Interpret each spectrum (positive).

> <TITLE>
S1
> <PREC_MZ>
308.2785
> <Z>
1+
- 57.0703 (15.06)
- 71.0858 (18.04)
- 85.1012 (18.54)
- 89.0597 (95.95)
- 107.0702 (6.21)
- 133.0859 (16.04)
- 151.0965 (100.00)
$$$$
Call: Likely formula C16H34O4 ([M+NH4]+, ion C16H38NO4+). Class: Organooxygen compounds. Estimated probability 0.97. RT = 367 s.
Peak assignments: 57.0703: C4H9+; 71.0858: C5H11+; 85.1012: C6H13+; 107.0702: C4H11O3+; 151.0965: C6H15O4+
Candidates for C16H34O4 [M+NH4]+, with the chance of each: 2-[2-(2-decoxyethoxy)ethoxy]ethanol, CCCCCCCCCCOCCOCCOCCO (49%); 2-[2-[2-(8-methylnonoxy)ethoxy]ethoxy]ethanol, CC(C)CCCCCCCOCCOCCOCCO (14%); 2-[2-[2-(3-methylnonoxy)ethoxy]ethoxy]ethanol, CCCCCCC(C)CCOCCOCCOCCO (6%); 2-[2-[2-(7-methylnonoxy)ethoxy]ethoxy]ethanol, CCC(C)CCCCCCOCCOCCOCCO (4%); something else (27%)

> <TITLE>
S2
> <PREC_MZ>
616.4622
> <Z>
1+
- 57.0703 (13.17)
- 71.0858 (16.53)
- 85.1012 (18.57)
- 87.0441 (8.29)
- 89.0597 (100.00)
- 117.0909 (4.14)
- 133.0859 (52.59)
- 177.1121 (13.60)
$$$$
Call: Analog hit: Polidocanol | CCCCCCCCCCCCOCCOCCOCCOCCOCCOCCOCCOCCOCCO | [M+NH4]+ | delta +15.9949 | +O. 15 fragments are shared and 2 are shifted. So [M+NH4]+ of C30H62O11. Suggests an extra oxygen (hydroxylated or oxidized form). The scaffold is a hypothesis. RT = 368 s.
Peak assignments: 57.0703: C4H9+; 71.0858: C5H11+; 85.1012: C6H13+; 87.0441: C4H7O2+; 89.0597: C4H9O2+; 117.0909: C6H13O2+; 177.1121: C8H17O4+

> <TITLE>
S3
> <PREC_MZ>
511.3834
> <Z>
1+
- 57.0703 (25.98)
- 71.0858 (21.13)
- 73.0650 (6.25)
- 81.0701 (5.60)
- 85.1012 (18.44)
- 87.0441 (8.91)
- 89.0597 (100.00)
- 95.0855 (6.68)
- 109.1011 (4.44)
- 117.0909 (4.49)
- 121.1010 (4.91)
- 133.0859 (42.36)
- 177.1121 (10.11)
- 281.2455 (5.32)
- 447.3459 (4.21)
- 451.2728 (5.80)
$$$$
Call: Likely formula C26H54O9 ([M+H]+, ion C26H55O9+). Class: Organooxygen compounds. Estimated probability 0.92. RT = 371 s.
Peak assignments: 57.0703: C4H9+; 71.0858: C5H11+; 73.0650: C4H9O+; 81.0701: C6H9+; 85.1012: C6H13+; 87.0441: C4H7O2+; 89.0597: C4H9O2+; 95.0855: C7H11+; 109.1011: C8H13+; 117.0909: C6H13O2+; 121.1010: C9H13+; 177.1121: C8H17O4+
Candidates for C26H54O9 [M+H]+, with the chance of each: CCCCCCCCCCOCCOCCOCCOCCOCCOCCOCCOCCO (43%); something else (57%)

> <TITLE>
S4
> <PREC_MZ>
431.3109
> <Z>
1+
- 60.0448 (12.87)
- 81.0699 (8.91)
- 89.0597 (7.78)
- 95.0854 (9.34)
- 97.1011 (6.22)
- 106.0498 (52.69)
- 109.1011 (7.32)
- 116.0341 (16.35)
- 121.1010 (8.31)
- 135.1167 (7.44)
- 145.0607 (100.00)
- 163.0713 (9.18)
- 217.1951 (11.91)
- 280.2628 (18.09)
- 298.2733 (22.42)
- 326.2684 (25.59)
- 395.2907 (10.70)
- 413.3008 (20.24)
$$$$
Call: Likely formula C22H42N2O6 ([M+H]+, ion C22H43N2O6+). Class: Carboxylic acids and derivatives. Estimated probability 0.97. RT = 371 s.
Peak assignments: 60.0448: C2H6NO+; 81.0699: C6H9+; 95.0854: C7H11+; 97.1011: C7H13+; 106.0498: C3H8NO3+; 109.1011: C8H13+; 116.0341: C4H6NO3+; 121.1010: C9H13+; 135.1167: C10H15+; 145.0607: C5H9N2O3+; 163.0713: C5H11N2O4+; 217.1951: C16H25+; 280.2628: C18H34NO+; 298.2733: C18H36NO2+; 326.2684: C19H36NO3+; 395.2907: C22H39N2O4+; 413.3008: C22H41N2O5+
Candidates for C22H42N2O6 [M+H]+, with the chance of each: N-3-hydroxy-13-methyl-hexadecanoyl glycyl-serine, CC(C)CCCCCCCCCCCC(O)CC(=O)NCC(=O)NC(CO)C(=O)O (30%); CCCCCCCCCCCCCCC(O)CC(=O)NCC(=O)NC(CO)C(=O)O (in silico) (3%); CCCC(C)CCCCCCCCCC(O)CC(=O)NCC(=O)NC(CO)C(=O)O (3%); something else (64%)

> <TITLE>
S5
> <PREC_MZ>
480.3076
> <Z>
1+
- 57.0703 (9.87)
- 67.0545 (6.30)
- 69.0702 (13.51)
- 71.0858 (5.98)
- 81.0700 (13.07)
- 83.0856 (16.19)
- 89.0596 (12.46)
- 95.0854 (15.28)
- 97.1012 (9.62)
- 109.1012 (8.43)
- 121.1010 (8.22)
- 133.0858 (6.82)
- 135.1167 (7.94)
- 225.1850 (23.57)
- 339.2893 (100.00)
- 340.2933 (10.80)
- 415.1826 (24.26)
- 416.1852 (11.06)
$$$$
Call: lysophosphatidylethanolamine; LPE 18:1; C23H46NO7P; [M+H]+. RT = 372 s.
Peak assignments: 57.0703: C4H9+; 67.0545: C5H7+; 69.0702: C5H9+; 71.0858: C5H11+; 81.0700: C6H9+; 83.0856: C6H11+; 89.0596: C4H9O2+; 95.0854: C7H11+; 97.1012: C7H13+; 109.1012: C8H13+; 121.1010: C9H13+; 135.1167: C10H15+; 225.1850: C14H25O2+; 339.2893: C21H39O3+

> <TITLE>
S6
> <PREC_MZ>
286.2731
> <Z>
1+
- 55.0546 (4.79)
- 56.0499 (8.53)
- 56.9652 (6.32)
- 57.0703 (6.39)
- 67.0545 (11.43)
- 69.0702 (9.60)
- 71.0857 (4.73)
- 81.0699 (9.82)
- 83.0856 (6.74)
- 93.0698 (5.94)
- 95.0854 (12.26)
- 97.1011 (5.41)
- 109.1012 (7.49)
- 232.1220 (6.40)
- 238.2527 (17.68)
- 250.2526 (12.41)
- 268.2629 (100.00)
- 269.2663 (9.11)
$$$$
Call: Likely formula C17H35NO2 ([M+H]+, ion C17H36NO2+). Class: Organooxygen compounds. Estimated probability 0.95. RT = 374 s.
Peak assignments: 55.0546: C4H7+; 56.0499: C3H6N+; 57.0703: C4H9+; 67.0545: C5H7+; 69.0702: C5H9+; 71.0857: C5H11+; 81.0699: C6H9+; 83.0856: C6H11+; 93.0698: C7H9+; 95.0854: C7H11+; 97.1011: C7H13+; 109.1012: C8H13+; 238.2527: C16H32N+; 250.2526: C17H32N+; 268.2629: C17H34NO+

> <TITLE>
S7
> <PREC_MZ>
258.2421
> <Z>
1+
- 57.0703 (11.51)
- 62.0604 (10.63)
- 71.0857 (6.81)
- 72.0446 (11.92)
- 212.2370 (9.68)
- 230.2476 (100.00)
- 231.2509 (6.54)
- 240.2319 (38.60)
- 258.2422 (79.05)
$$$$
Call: Likely formula C15H31NO2 ([M+H]+, ion C15H32NO2+). Class: Carboxylic acids and derivatives. Estimated probability 0.93. RT = 374 s.
Peak assignments: 57.0703: C4H9+; 62.0604: C2H8NO+; 71.0857: C5H11+; 72.0446: C3H6NO+; 212.2370: C14H30N+; 230.2476: C14H32NO+; 240.2319: C15H30NO+; 258.2422: C15H32NO2+ precursor
Candidates for C15H31NO2 [M+H]+, with the chance of each: CCCCCCCCCCCCN(C=O)CCO (in silico) (20%); something else (80%)

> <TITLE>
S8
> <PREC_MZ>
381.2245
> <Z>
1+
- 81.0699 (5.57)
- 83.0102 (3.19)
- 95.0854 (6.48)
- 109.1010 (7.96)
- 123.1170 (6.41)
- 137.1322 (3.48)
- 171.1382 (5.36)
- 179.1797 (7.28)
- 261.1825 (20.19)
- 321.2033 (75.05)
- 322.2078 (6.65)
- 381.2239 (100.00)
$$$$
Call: Likely formula C19H34O6 ([M+Na]+, ion C19H34NaO6+). Estimated probability 0.98. RT = 377 s.
Peak assignments: 81.0699: C6H9+; 83.0102: C2H4NaO2+; 95.0854: C7H11+; 109.1010: C8H13+; 123.1170: C9H15+; 137.1322: C10H17+; 171.1382: C10H19O2+; 179.1797: C13H23+; 261.1825: C15H26NaO2+; 321.2033: C17H30NaO4+; 381.2239: C19H34NaO6+ precursor

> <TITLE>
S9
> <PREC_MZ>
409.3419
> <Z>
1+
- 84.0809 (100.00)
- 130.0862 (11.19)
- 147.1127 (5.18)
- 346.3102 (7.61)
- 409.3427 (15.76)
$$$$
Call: Likely formula C24H44N2O3 ([M+H]+, ion C24H45N2O3+). Class: Carboxylic acids and derivatives. Estimated probability 0.99. RT = 378 s.
Peak assignments: 84.0809: C5H10N+; 130.0862: C6H12NO2+; 147.1127: C6H15N2O2+; 346.3102: C23H40NO+; 409.3427: C24H45N2O3+ precursor

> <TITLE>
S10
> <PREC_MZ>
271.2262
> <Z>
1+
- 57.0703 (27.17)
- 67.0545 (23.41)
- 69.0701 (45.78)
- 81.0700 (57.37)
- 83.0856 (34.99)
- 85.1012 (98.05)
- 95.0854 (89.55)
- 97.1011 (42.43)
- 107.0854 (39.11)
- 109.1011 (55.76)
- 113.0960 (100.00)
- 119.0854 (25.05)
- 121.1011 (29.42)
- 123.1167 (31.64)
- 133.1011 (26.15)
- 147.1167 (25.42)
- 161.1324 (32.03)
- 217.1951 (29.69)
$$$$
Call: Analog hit: FA 18:1;O2 | [M+H]+ | delta -44.0262 | -C2H4O. (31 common, 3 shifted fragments) Ion C16H31O3+, neutral C16H30O3. The formula is firmer than the structure. RT = 378 s.
Peak assignments: 57.0703: C4H9+; 67.0545: C5H7+; 69.0701: C5H9+; 81.0700: C6H9+; 83.0856: C6H11+; 85.1012: C6H13+; 95.0854: C7H11+; 97.1011: C7H13+; 107.0854: C8H11+; 109.1011: C8H13+; 113.0960: C7H13O+; 119.0854: C9H11+; 121.1011: C9H13+; 123.1167: C9H15+; 147.1167: C11H15+; 217.1951: C16H25+

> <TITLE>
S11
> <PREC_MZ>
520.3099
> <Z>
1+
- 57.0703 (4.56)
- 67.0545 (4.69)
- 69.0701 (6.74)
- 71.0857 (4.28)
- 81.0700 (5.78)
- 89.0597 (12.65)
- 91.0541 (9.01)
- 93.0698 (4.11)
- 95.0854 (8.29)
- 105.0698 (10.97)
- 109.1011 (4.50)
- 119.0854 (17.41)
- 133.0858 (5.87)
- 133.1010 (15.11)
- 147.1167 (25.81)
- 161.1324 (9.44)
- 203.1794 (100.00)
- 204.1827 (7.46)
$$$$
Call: Best formula C25H42O10 as [M+NH4]+; not identified further. RT = 382 s.
Peak assignments: 57.0703: C4H9+; 67.0545: C5H7+; 69.0701: C5H9+; 71.0857: C5H11+; 81.0700: C6H9+; 89.0597: C4H9O2+; 91.0541: C7H7+; 93.0698: C7H9+; 95.0854: C7H11+; 105.0698: C8H9+; 109.1011: C8H13+; 119.0854: C9H11+; 147.1167: C11H15+; 161.1324: C12H17+; 203.1794: C15H23+

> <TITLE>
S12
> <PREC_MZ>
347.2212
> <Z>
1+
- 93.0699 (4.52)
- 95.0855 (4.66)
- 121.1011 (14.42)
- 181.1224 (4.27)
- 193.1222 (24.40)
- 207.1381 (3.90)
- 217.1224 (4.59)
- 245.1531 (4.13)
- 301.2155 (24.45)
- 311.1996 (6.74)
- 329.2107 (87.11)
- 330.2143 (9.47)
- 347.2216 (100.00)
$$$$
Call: Likely formula C21H30O4 ([M+H]+, ion C21H31O4+). Estimated probability 0.92. RT = 382 s.
Peak assignments: 93.0699: C7H9+; 95.0855: C7H11+; 121.1011: C9H13+; 181.1224: C11H17O2+; 193.1222: C12H17O2+; 207.1381: C13H19O2+; 217.1224: C14H17O2+; 245.1531: C16H21O2+; 301.2155: C20H29O2+; 311.1996: C21H27O2+; 329.2107: C21H29O3+; 347.2216: C21H31O4+ precursor
Candidates for C21H30O4 [M+H]+, with the chance of each: CCCCCc1cc(O)c2c(c1)OC(C)(C)C1CCC(C(=O)O)CC21 (in silico) (9%); CCCCCc1cc(O)c(C2C=C(C(=O)O)CCC2C(C)C)c(O)c1 (in silico) (3%); something else (88%)

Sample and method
Organism: Homo sapiens
MS platform: Q Exactive
Study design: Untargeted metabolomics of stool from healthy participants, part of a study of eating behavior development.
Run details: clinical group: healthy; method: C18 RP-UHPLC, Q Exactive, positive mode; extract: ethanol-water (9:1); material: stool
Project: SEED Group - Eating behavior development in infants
